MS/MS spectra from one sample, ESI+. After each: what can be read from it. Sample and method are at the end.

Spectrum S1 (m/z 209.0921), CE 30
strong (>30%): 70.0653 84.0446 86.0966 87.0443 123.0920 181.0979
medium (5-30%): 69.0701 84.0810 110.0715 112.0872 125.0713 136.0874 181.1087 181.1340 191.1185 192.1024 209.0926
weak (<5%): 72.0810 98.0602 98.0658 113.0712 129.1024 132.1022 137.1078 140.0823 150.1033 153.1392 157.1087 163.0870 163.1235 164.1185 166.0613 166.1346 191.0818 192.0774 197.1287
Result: Tentative composition C10H13N2O3+. Estimated probability 0.81.
Assigned peaks: 209.0926 C10H13N2O3+ precursor; 181.0979 C9H13N2O2+ (loss of CO); 125.0713 C6H9N2O+ (loss of C4H4O2); 123.0920 C7H11N2+ (loss of C3H2O3); 87.0443 C4H7O2+; 84.0810 C5H10N+; 84.0446 C4H6NO+; 72.0810 C4H10N+; 70.0653 C4H8N+; 69.0701 C5H9+

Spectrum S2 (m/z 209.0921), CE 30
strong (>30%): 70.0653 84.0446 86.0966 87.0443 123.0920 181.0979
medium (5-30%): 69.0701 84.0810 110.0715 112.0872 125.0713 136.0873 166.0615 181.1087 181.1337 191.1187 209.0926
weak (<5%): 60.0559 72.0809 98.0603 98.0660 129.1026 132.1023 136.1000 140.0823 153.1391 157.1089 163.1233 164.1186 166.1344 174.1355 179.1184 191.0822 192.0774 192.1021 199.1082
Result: Tentative composition C10H13N2O3+. Estimated probability 0.81.
Assigned peaks: 209.0926 C10H13N2O3+ precursor; 181.0979 C9H13N2O2+ (loss of CO); 125.0713 C6H9N2O+ (loss of C4H4O2); 123.0920 C7H11N2+ (loss of C3H2O3); 87.0443 C4H7O2+; 84.0810 C5H10N+; 84.0446 C4H6NO+; 72.0809 C4H10N+; 70.0653 C4H8N+; 69.0701 C5H9+

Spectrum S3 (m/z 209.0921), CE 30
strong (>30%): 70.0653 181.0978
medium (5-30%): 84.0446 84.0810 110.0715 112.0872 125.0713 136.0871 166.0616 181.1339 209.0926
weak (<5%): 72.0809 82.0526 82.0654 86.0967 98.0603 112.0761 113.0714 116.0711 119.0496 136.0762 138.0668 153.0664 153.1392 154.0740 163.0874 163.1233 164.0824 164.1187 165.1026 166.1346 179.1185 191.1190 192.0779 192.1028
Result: Tentative composition C10H13N2O3+. Estimated probability 0.73.
Ranked candidates for C10H14N2O4 [M+H-H2O]+: Cyclo(Pro-Glu), O=C(O)CCC1NC(=O)C2CCCN2C1=O (0.13); PyroGlu-Pro, O=C1CCC(C(=O)N2CCCC2C(=O)O)N1 (0.05); not listed (0.82)
Assigned peaks: 209.0926 C10H13N2O3+ precursor; 181.0978 C9H13N2O2+ (loss of CO); 125.0713 C6H9N2O+ (loss of C4H4O2); 84.0810 C5H10N+; 84.0446 C4H6NO+; 70.0653 C4H8N+

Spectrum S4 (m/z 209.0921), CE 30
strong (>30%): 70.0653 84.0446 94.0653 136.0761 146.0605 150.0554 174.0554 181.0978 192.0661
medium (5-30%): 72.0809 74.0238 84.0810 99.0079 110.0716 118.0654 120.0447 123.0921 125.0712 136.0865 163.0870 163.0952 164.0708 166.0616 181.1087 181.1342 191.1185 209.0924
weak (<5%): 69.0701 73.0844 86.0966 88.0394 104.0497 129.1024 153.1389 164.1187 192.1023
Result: Formula C10H12N2O3, ion [M+H]+. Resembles Kynurenine (Nc1ccccc1C(=O)CC(N)C(=O)O) but not peak for peak; possibly an isomer. Class: Organic oxygen compounds / Organooxygen compounds.
Assigned peaks: 209.0924 C10H13N2O3+ precursor; 192.0661 C10H10NO3+ (loss of NH3); 174.0554 C10H8NO2+ (loss of H2O + NH3); 164.0708 C9H10NO2+ (loss of CH3NO); 163.0870 C9H11N2O+ (loss of CH2O2); 150.0554 C8H8NO2+ (loss of C2H5NO); 146.0605 C9H8NO+ (loss of CH5NO2); 136.0761 C8H10NO+ (loss of C2H3NO2); 120.0447 C7H6NO+ (loss of C3H7NO2); 118.0654 C8H8N+ (loss of C2H5NO3); 104.0497 C7H6N+; 99.0079 C4H3O3+; 94.0653 C6H8N+; 88.0394 C3H6NO2+; 74.0238 C2H4NO2+

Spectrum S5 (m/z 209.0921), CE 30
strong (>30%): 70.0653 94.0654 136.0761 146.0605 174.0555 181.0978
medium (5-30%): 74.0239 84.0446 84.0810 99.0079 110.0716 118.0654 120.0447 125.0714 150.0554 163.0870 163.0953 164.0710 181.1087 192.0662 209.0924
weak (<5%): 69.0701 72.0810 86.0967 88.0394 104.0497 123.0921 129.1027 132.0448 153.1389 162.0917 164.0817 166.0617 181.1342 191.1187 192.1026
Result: Formula C10H12N2O3, ion [M+H]+. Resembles Kynurenine (Nc1ccccc1C(=O)CC(N)C(=O)O) but not peak for peak; possibly an isomer. Belongs to Organic oxygen compounds / Organooxygen compounds.
Assigned peaks: 209.0924 C10H13N2O3+ precursor; 192.0662 C10H10NO3+ (loss of NH3); 174.0555 C10H8NO2+ (loss of H2O + NH3); 164.0710 C9H10NO2+ (loss of CH3NO); 163.0870 C9H11N2O+ (loss of CH2O2); 150.0554 C8H8NO2+ (loss of C2H5NO); 146.0605 C9H8NO+ (loss of CH5NO2); 136.0761 C8H10NO+ (loss of C2H3NO2); 132.0448 C8H6NO+ (loss of C2H7NO2); 120.0447 C7H6NO+ (loss of C3H7NO2); 118.0654 C8H8N+ (loss of C2H5NO3); 104.0497 C7H6N+; 99.0079 C4H3O3+; 94.0654 C6H8N+; 88.0394 C3H6NO2+; 74.0239 C2H4NO2+

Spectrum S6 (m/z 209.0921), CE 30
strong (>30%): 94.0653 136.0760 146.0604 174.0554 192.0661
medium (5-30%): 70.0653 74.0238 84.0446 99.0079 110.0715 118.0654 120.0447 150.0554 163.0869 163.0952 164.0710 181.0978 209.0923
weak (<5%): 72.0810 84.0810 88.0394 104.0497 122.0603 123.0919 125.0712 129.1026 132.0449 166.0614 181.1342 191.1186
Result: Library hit: Kynurenine; C10H12N2O3; [M+H]+; Nc1ccccc1C(=O)CC(N)C(=O)O. Stereochemistry is not determined. Belongs to Organic oxygen compounds > Organooxygen compounds.
Assigned peaks: 209.0923 C10H13N2O3+ precursor; 192.0661 C10H10NO3+ (loss of NH3); 174.0554 C10H8NO2+ (loss of H2O + NH3); 164.0710 C9H10NO2+ (loss of CH3NO); 163.0869 C9H11N2O+ (loss of CH2O2); 150.0554 C8H8NO2+ (loss of C2H5NO); 146.0604 C9H8NO+ (loss of CH5NO2); 136.0760 C8H10NO+ (piece *CC(=O)c1ccccc1N); 132.0449 C8H6NO+ (loss of C2H7NO2); 120.0447 C7H6NO+ (piece *C(=O)c1ccccc1N); 118.0654 C8H8N+ (loss of C2H5NO3); 104.0497 C7H6N+; 99.0079 C4H3O3+; 94.0653 C6H8N+ (piece *c1ccccc1N); 88.0394 C3H6NO2+; 74.0238 C2H4NO2+

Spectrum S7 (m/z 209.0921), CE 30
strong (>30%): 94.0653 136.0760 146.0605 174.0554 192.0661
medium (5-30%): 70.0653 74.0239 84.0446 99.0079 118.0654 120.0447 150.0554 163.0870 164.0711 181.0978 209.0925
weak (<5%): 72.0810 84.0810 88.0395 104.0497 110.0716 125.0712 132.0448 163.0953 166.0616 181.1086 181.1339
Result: Putatively Kynurenine (C10H12N2O3, [M+H]+): Nc1ccccc1C(=O)CC(N)C(=O)O. (Organic oxygen compounds > Organooxygen compounds).
Assigned peaks: 209.0925 C10H13N2O3+ precursor; 192.0661 C10H10NO3+ (loss of NH3); 174.0554 C10H8NO2+ (loss of H2O + NH3); 164.0711 C9H10NO2+ (loss of CH3NO); 163.0870 C9H11N2O+ (loss of CH2O2); 150.0554 C8H8NO2+ (loss of C2H5NO); 146.0605 C9H8NO+ (loss of CH5NO2); 136.0760 C8H10NO+ (piece *CC(=O)c1ccccc1N); 132.0448 C8H6NO+ (loss of C2H7NO2); 120.0447 C7H6NO+ (piece *C(=O)c1ccccc1N); 118.0654 C8H8N+ (loss of C2H5NO3); 104.0497 C7H6N+; 99.0079 C4H3O3+; 94.0653 C6H8N+ (piece *c1ccccc1N); 88.0395 C3H6NO2+; 74.0239 C2H4NO2+

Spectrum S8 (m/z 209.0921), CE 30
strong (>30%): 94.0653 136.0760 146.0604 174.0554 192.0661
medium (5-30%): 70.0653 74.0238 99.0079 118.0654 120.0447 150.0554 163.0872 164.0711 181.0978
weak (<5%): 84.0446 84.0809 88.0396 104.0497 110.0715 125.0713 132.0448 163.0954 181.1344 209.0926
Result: Kynurenine, C10H12N2O3, [M+H]+, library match (level 2). SMILES C(=O)(CC(N)C(=O)O)c1ccccc1N Regioisomers cannot be ruled out by MS2. Compound class: Organooxygen compounds.
Assigned peaks: 209.0926 C10H13N2O3+ precursor; 192.0661 C10H10NO3+ (loss of NH3); 174.0554 C10H8NO2+ (loss of H2O + NH3); 164.0711 C9H10NO2+ (loss of CH3NO); 163.0872 C9H11N2O+ (loss of CH2O2); 150.0554 C8H8NO2+ (loss of C2H5NO); 146.0604 C9H8NO+ (loss of CH5NO2); 136.0760 C8H10NO+ (piece *CC(=O)c1ccccc1N); 132.0448 C8H6NO+ (loss of C2H7NO2); 120.0447 C7H6NO+ (piece *C(=O)c1ccccc1N); 118.0654 C8H8N+ (loss of C2H5NO3); 104.0497 C7H6N+; 99.0079 C4H3O3+; 94.0653 C6H8N+ (piece *c1ccccc1N); 88.0396 C3H6NO2+; 74.0238 C2H4NO2+

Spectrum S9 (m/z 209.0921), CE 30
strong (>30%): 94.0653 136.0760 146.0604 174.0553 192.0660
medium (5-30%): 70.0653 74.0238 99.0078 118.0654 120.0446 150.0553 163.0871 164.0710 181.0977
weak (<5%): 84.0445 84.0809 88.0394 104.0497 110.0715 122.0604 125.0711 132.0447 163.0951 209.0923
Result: C10H12N2O3, seen as [M+H]+. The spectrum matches Kynurenine, Nc1ccccc1C(=O)CC(N)C(=O)O (MSI level 2). Compound class: Organic oxygen compounds > Organooxygen compounds.
Assigned peaks: 209.0923 C10H13N2O3+ precursor; 192.0660 C10H10NO3+ (loss of NH3); 174.0553 C10H8NO2+ (loss of H2O + NH3); 164.0710 C9H10NO2+ (loss of CH3NO); 163.0871 C9H11N2O+ (loss of CH2O2); 150.0553 C8H8NO2+ (loss of C2H5NO); 146.0604 C9H8NO+ (loss of CH5NO2); 136.0760 C8H10NO+ (piece *CC(=O)c1ccccc1N); 132.0447 C8H6NO+ (loss of C2H7NO2); 120.0446 C7H6NO+ (piece *C(=O)c1ccccc1N); 118.0654 C8H8N+ (loss of C2H5NO3); 104.0497 C7H6N+; 99.0078 C4H3O3+; 94.0653 C6H8N+ (piece *c1ccccc1N); 88.0394 C3H6NO2+; 74.0238 C2H4NO2+

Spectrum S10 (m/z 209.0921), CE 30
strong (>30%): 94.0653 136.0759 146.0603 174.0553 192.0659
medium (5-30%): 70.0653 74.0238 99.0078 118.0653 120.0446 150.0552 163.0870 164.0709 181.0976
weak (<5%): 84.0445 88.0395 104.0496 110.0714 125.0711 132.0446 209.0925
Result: [M+H]+, C10H12N2O3, Nc1ccccc1C(=O)CC(N)C(=O)O, Kynurenine [level 2] Regioisomers cannot be ruled out by MS2. Compound class: Organic oxygen compounds / Organooxygen compounds.
Assigned peaks: 209.0925 C10H13N2O3+ precursor; 192.0659 C10H10NO3+ (loss of NH3); 174.0553 C10H8NO2+ (loss of H2O + NH3); 164.0709 C9H10NO2+ (loss of CH3NO); 163.0870 C9H11N2O+ (loss of CH2O2); 150.0552 C8H8NO2+ (loss of C2H5NO); 146.0603 C9H8NO+ (loss of CH5NO2); 136.0759 C8H10NO+ (piece *CC(=O)c1ccccc1N); 132.0446 C8H6NO+ (loss of C2H7NO2); 120.0446 C7H6NO+ (piece *C(=O)c1ccccc1N); 118.0653 C8H8N+ (loss of C2H5NO3); 104.0496 C7H6N+; 99.0078 C4H3O3+; 94.0653 C6H8N+ (piece *c1ccccc1N); 88.0395 C3H6NO2+; 74.0238 C2H4NO2+

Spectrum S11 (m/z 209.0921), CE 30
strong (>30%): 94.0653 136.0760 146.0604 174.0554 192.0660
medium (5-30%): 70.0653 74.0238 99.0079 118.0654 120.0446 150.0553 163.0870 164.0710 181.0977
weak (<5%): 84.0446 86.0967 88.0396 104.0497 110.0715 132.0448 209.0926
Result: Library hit: Kynurenine; C10H12N2O3; [M+H]+; Nc1ccccc1C(=O)CC(N)C(=O)O. Isomers are not excluded. Belongs to Organic oxygen compounds > Organooxygen compounds.
Assigned peaks: 209.0926 C10H13N2O3+ precursor; 192.0660 C10H10NO3+ (loss of NH3); 174.0554 C10H8NO2+ (loss of H2O + NH3); 164.0710 C9H10NO2+ (loss of CH3NO); 163.0870 C9H11N2O+ (loss of CH2O2); 150.0553 C8H8NO2+ (loss of C2H5NO); 146.0604 C9H8NO+ (loss of CH5NO2); 136.0760 C8H10NO+ (piece *CC(=O)c1ccccc1N); 132.0448 C8H6NO+ (loss of C2H7NO2); 120.0446 C7H6NO+ (piece *C(=O)c1ccccc1N); 118.0654 C8H8N+ (loss of C2H5NO3); 104.0497 C7H6N+; 99.0079 C4H3O3+; 94.0653 C6H8N+ (piece *c1ccccc1N); 88.0396 C3H6NO2+; 74.0238 C2H4NO2+

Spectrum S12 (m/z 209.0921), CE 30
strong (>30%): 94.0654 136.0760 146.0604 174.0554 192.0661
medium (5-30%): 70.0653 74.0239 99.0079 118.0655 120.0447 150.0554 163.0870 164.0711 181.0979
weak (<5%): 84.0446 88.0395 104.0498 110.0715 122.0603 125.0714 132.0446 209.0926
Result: Putatively Kynurenine (C10H12N2O3, [M+H]+): Nc1ccccc1C(=O)CC(N)C(=O)O. (Organooxygen compounds).
Assigned peaks: 209.0926 C10H13N2O3+ precursor; 192.0661 C10H10NO3+ (loss of NH3); 174.0554 C10H8NO2+ (loss of H2O + NH3); 164.0711 C9H10NO2+ (loss of CH3NO); 163.0870 C9H11N2O+ (loss of CH2O2); 150.0554 C8H8NO2+ (loss of C2H5NO); 146.0604 C9H8NO+ (loss of CH5NO2); 136.0760 C8H10NO+ (piece *CC(=O)c1ccccc1N); 132.0446 C8H6NO+ (loss of C2H7NO2); 120.0447 C7H6NO+ (piece *C(=O)c1ccccc1N); 118.0655 C8H8N+ (loss of C2H5NO3); 104.0498 C7H6N+; 99.0079 C4H3O3+; 94.0654 C6H8N+ (piece *c1ccccc1N); 88.0395 C3H6NO2+; 74.0239 C2H4NO2+

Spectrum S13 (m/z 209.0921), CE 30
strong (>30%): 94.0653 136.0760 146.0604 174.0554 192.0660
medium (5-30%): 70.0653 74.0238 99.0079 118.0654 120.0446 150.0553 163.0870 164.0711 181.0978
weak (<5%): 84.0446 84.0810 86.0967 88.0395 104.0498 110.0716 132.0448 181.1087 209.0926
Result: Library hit: Kynurenine; C10H12N2O3; [M+H]+; Nc1ccccc1C(=O)CC(N)C(=O)O. Belongs to Organic oxygen compounds > Organooxygen compounds.
Assigned peaks: 209.0926 C10H13N2O3+ precursor; 192.0660 C10H10NO3+ (loss of NH3); 174.0554 C10H8NO2+ (loss of H2O + NH3); 164.0711 C9H10NO2+ (loss of CH3NO); 163.0870 C9H11N2O+ (loss of CH2O2); 150.0553 C8H8NO2+ (loss of C2H5NO); 146.0604 C9H8NO+ (loss of CH5NO2); 136.0760 C8H10NO+ (piece *CC(=O)c1ccccc1N); 132.0448 C8H6NO+ (loss of C2H7NO2); 120.0446 C7H6NO+ (piece *C(=O)c1ccccc1N); 118.0654 C8H8N+ (loss of C2H5NO3); 104.0498 C7H6N+; 99.0079 C4H3O3+; 94.0653 C6H8N+ (piece *c1ccccc1N); 88.0395 C3H6NO2+; 74.0238 C2H4NO2+

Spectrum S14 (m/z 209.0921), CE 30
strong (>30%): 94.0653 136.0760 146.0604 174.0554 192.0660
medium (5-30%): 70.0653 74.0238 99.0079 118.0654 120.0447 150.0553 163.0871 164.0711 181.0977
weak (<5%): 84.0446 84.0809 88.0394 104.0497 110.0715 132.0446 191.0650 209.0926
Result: Kynurenine, C10H12N2O3, [M+H]+, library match (level 2). SMILES Nc1ccccc1C(=O)CC(N)C(=O)O. Belongs to Organooxygen compounds.
Assigned peaks: 209.0926 C10H13N2O3+ precursor; 192.0660 C10H10NO3+ (loss of NH3); 174.0554 C10H8NO2+ (loss of H2O + NH3); 164.0711 C9H10NO2+ (loss of CH3NO); 163.0871 C9H11N2O+ (loss of CH2O2); 150.0553 C8H8NO2+ (loss of C2H5NO); 146.0604 C9H8NO+ (loss of CH5NO2); 136.0760 C8H10NO+ (piece *CC(=O)c1ccccc1N); 132.0446 C8H6NO+ (loss of C2H7NO2); 120.0447 C7H6NO+ (piece *C(=O)c1ccccc1N); 118.0654 C8H8N+ (loss of C2H5NO3); 104.0497 C7H6N+; 99.0079 C4H3O3+; 94.0653 C6H8N+ (piece *c1ccccc1N); 88.0394 C3H6NO2+; 74.0238 C2H4NO2+

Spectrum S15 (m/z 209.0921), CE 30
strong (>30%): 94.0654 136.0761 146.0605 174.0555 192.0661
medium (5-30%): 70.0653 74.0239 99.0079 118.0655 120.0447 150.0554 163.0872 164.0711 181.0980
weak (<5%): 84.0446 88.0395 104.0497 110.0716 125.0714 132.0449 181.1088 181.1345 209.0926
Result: [M+H]+, C10H12N2O3, Nc1ccccc1C(=O)CC(N)C(=O)O, Kynurenine [level 2]. Class: Organic oxygen compounds / Organooxygen compounds.
Assigned peaks: 209.0926 C10H13N2O3+ precursor; 192.0661 C10H10NO3+ (loss of NH3); 174.0555 C10H8NO2+ (loss of H2O + NH3); 164.0711 C9H10NO2+ (loss of CH3NO); 163.0872 C9H11N2O+ (loss of CH2O2); 150.0554 C8H8NO2+ (loss of C2H5NO); 146.0605 C9H8NO+ (loss of CH5NO2); 136.0761 C8H10NO+ (piece *CC(=O)c1ccccc1N); 132.0449 C8H6NO+ (loss of C2H7NO2); 120.0447 C7H6NO+ (piece *C(=O)c1ccccc1N); 118.0655 C8H8N+ (loss of C2H5NO3); 104.0497 C7H6N+; 99.0079 C4H3O3+; 94.0654 C6H8N+ (piece *c1ccccc1N); 88.0395 C3H6NO2+; 74.0239 C2H4NO2+

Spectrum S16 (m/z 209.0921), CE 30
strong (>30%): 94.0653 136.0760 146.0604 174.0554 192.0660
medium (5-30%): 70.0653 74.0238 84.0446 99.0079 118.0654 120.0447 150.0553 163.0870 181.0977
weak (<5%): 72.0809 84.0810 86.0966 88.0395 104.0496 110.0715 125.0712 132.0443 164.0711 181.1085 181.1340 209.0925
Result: Putatively Kynurenine (C10H12N2O3, [M+H]+): c1ccc(C(=O)CC(N)C(=O)O)c(N)c1. Class: Organic oxygen compounds / Organooxygen compounds.
Assigned peaks: 209.0925 C10H13N2O3+ precursor; 192.0660 C10H10NO3+ (loss of NH3); 174.0554 C10H8NO2+ (loss of H2O + NH3); 164.0711 C9H10NO2+ (loss of CH3NO); 163.0870 C9H11N2O+ (loss of CH2O2); 150.0553 C8H8NO2+ (loss of C2H5NO); 146.0604 C9H8NO+ (loss of CH5NO2); 136.0760 C8H10NO+ (piece *CC(=O)c1ccccc1N); 132.0443 C8H6NO+ (loss of C2H7NO2); 120.0447 C7H6NO+ (piece *C(=O)c1ccccc1N); 118.0654 C8H8N+ (loss of C2H5NO3); 104.0496 C7H6N+; 99.0079 C4H3O3+; 94.0653 C6H8N+ (piece *c1ccccc1N); 88.0395 C3H6NO2+; 74.0238 C2H4NO2+

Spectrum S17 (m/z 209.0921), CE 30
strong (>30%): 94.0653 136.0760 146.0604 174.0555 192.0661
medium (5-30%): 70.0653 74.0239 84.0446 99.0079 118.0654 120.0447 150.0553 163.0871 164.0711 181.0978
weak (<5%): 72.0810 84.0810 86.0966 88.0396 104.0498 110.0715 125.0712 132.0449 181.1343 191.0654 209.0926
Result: Level 2: Kynurenine | C10H12N2O3 | [M+H]+ | c1(N)ccccc1C(=O)CC(N)C(=O)O. Class: Organic oxygen compounds > Organooxygen compounds.
Assigned peaks: 209.0926 C10H13N2O3+ precursor; 192.0661 C10H10NO3+ (loss of NH3); 174.0555 C10H8NO2+ (loss of H2O + NH3); 164.0711 C9H10NO2+ (loss of CH3NO); 163.0871 C9H11N2O+ (loss of CH2O2); 150.0553 C8H8NO2+ (loss of C2H5NO); 146.0604 C9H8NO+ (loss of CH5NO2); 136.0760 C8H10NO+ (piece *CC(=O)c1ccccc1N); 132.0449 C8H6NO+ (loss of C2H7NO2); 120.0447 C7H6NO+ (piece *C(=O)c1ccccc1N); 118.0654 C8H8N+ (loss of C2H5NO3); 104.0498 C7H6N+; 99.0079 C4H3O3+; 94.0653 C6H8N+ (piece *c1ccccc1N); 88.0396 C3H6NO2+; 74.0239 C2H4NO2+

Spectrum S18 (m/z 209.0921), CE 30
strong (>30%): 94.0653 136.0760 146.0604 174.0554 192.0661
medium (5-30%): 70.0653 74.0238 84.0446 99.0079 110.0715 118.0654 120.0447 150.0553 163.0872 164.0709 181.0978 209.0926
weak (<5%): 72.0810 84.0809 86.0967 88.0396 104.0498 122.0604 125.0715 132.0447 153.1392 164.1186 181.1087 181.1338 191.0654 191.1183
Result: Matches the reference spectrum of Kynurenine. Formula C10H12N2O3, ion [M+H]+, structure Nc1ccccc1C(=O)CC(N)C(=O)O. Class: Organic oxygen compounds / Organooxygen compounds.
Assigned peaks: 209.0926 C10H13N2O3+ precursor; 192.0661 C10H10NO3+ (loss of NH3); 174.0554 C10H8NO2+ (loss of H2O + NH3); 164.0709 C9H10NO2+ (loss of CH3NO); 163.0872 C9H11N2O+ (loss of CH2O2); 150.0553 C8H8NO2+ (loss of C2H5NO); 146.0604 C9H8NO+ (loss of CH5NO2); 136.0760 C8H10NO+ (piece *CC(=O)c1ccccc1N); 132.0447 C8H6NO+ (loss of C2H7NO2); 120.0447 C7H6NO+ (piece *C(=O)c1ccccc1N); 118.0654 C8H8N+ (loss of C2H5NO3); 104.0498 C7H6N+; 99.0079 C4H3O3+; 94.0653 C6H8N+ (piece *c1ccccc1N); 88.0396 C3H6NO2+; 74.0238 C2H4NO2+

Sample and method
Organism: Bacteroides uniformis
Instrument: Thermo Orbitrap Exploris 480
Medium: tryptic soy broth
Material: culture supernatant
Strain: strain G2
Sample: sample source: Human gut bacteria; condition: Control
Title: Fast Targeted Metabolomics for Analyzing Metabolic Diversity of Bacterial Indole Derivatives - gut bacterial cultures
